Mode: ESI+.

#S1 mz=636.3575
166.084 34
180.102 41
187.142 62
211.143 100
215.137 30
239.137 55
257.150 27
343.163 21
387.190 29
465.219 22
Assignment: No annotation. RT = 5.7 min

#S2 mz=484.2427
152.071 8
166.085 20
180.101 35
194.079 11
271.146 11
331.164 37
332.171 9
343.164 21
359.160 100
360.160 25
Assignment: C26H34N3O6+; most likely C26H33N3O6 as [M+H]+. No structure assigned. Likely class: Tetrapyrroles and derivatives. RT = 5.9 min.
Fragment ions: 359.160 = C19H23N2O5+ loss of C7H11NO; 343.164 = C19H23N2O4+ loss of C7H11NO2; 331.164 = C18H23N2O4+ loss of C8H11NO2; 180.101 = C10H14NO2+; 166.085 = C9H12NO2+; 152.071 = C8H10NO2+

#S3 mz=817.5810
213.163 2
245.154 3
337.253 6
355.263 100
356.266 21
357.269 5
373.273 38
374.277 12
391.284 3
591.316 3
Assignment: Tentative composition C48H81O10+. RT = 6.0 min.
Fragment ions: 373.273 = C24H37O3+; 355.263 = C24H35O2+; 337.253 = C24H33O+
Possible structures for C24H40O5 [2M+H]+ (probability): 30% cholic acid, CC(CCC(=O)O)C1CCC2C3C(O)CC4CC(O)CCC4(C)C3CC(O)C12C; 70% other

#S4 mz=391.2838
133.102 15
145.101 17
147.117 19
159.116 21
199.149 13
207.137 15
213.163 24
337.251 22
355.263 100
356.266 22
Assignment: C24H40O5, seen as [M+H-H2O]+. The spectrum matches cholic acid, C1(C(C)CCC(=O)O)CCC2C3C(O)CC4CC(O)CCC4(C)C3CC(O)C12C (MSI level 2). Regioisomers cannot be ruled out by MS2. Belongs to Lipids and lipid-like molecules > Steroids and steroid derivatives. RT = 6.1 min.
Fragment ions: 355.263 = C24H35O2+ loss of 2 H2O; 337.251 = C24H33O+ loss of 3 H2O; 213.163 = C16H21+ loss of C8H18O4; 207.137 = C13H19O2+ loss of C11H20O2; 199.149 = C15H19+ loss of C9H20O4; 159.116 = C12H15+; 147.117 = C11H15+; 145.101 = C11H13+; 133.102 = C10H13+

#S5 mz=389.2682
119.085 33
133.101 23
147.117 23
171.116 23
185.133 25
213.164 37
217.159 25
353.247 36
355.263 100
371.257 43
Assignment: Level 3: related to the [M+H-H2O]+ ion of 3a,4b,7a-trihydroxy-5b-cholanoic acid, CC(CCC(=O)O)C1CCC2C3C(O)CC4C(O)C(O)CCC4(C)C3CCC12C, with -H2 (-2.0157 Da). Ion formula C24H37O4+. Treat the relationship as a lead only. RT = 6.1 min.
Fragment ions: 371.257 = C24H35O3+ loss of H2O; 353.247 = C24H33O2+ loss of 2 H2O; 213.164 = C16H21+ loss of C8H16O4; 185.133 = C14H17+; 171.116 = C13H15+; 147.117 = C11H15+; 133.101 = C10H13+; 119.085 = C9H11+

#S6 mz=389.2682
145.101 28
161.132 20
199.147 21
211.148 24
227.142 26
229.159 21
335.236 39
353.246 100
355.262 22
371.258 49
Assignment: The ion is C24H37O4+. Likely class: Steroids and steroid derivatives. RT = 6.1 min.
Fragment ions: 371.258 = C24H35O3+ loss of H2O; 353.246 = C24H33O2+ loss of 2 H2O; 335.236 = C24H31O+ loss of 3 H2O; 229.159 = C16H21O+ loss of C8H16O3; 227.142 = C16H19O+ loss of C8H18O3; 211.148 = C16H19+ loss of C8H18O4; 199.147 = C15H19+ loss of C9H18O4; 161.132 = C12H17+; 145.101 = C11H13+

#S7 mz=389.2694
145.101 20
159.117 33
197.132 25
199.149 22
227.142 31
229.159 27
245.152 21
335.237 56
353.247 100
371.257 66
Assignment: The ion is C24H37O4+. Likely class: Steroids and steroid derivatives. RT = 6.1 min.
Fragment ions: 371.257 = C24H35O3+ loss of H2O; 353.247 = C24H33O2+ loss of 2 H2O; 335.237 = C24H31O+ loss of 3 H2O; 245.152 = C16H21O2+ loss of C8H16O2; 229.159 = C16H21O+ loss of C8H16O3; 227.142 = C16H19O+ loss of C8H18O3; 199.149 = C15H19+ loss of C9H18O4; 197.132 = C15H17+ loss of C9H20O4; 159.117 = C12H15+; 145.101 = C11H13+

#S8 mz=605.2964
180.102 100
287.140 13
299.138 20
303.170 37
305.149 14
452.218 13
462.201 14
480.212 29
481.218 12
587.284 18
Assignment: C33H41N4O7+; most likely C33H40N4O7 as [M+H]+. No structure assigned. Likely class: Tetrapyrroles and derivatives. RT = 6.2 min.
Fragment ions: 587.284 = C33H39N4O6+ loss of H2O; 462.201 = C26H28N3O5+ loss of C7H13NO2; 303.170 = C17H23N2O3+; 287.140 = C16H19N2O3+; 180.102 = C10H14NO2+

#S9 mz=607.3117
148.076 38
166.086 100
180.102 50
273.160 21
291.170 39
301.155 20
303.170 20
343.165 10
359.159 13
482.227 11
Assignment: C33H43N4O7+; most likely C33H42N4O7 as [M+H]+. No structure assigned. Likely class: Tetrapyrroles and derivatives. RT = 6.3 min.
Fragment ions: 291.170 = C16H23N2O3+; 273.160 = C16H21N2O2+; 180.102 = C10H14NO2+; 166.086 = C9H12NO2+; 148.076 = C9H10NO+

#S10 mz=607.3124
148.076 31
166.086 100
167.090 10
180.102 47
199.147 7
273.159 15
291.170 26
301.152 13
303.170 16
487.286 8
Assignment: C33H43N4O7+; most likely C33H42N4O7 as [M+H]+. No structure assigned. Likely class: Tetrapyrroles and derivatives. RT = 6.3 min.
Fragment ions: 291.170 = C16H23N2O3+; 199.147 = C15H19+; 180.102 = C10H14NO2+; 166.086 = C9H12NO2+; 148.076 = C9H10NO+

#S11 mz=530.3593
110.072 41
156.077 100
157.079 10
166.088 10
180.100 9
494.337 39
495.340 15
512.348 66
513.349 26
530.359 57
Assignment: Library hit: His-DCA; C30H47N3O5; [M+H]+; CC(CCC(=O)NC(Cc1c[nH]cn1)C(=O)O)C1CCC2C3CCC4CC(O)CCC4(C)C3CC(O)C12C. The isomer His-CDCA (CC(CCC(=O)NC(Cc1c[nH]cn1)C(=O)O)C1CCC2C3C(O)CC4CC(O)CCC4(C)C3CCC12C) fits about as well. RT = 6.3 min.
Fragment ions: 530.359 = precursor; 512.348 = C30H46N3O4+ loss of H2O; 494.337 = C30H44N3O3+ loss of 2 H2O; 156.077 = C6H10N3O2+; 110.072 = C5H8N3+

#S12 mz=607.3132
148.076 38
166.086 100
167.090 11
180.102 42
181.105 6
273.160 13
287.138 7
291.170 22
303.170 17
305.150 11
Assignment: C33H43N4O7+; most likely C33H42N4O7 as [M+H]+. No structure assigned. Likely class: Tetrapyrroles and derivatives. RT = 6.4 min.
Fragment ions: 303.170 = C17H23N2O3+; 291.170 = C16H23N2O3+; 273.160 = C16H21N2O2+; 180.102 = C10H14NO2+; 166.086 = C9H12NO2+; 148.076 = C9H10NO+

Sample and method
Organisms in the study include: Homo sapiens, Rattus norvegicus
Instrument: maXis
Preparation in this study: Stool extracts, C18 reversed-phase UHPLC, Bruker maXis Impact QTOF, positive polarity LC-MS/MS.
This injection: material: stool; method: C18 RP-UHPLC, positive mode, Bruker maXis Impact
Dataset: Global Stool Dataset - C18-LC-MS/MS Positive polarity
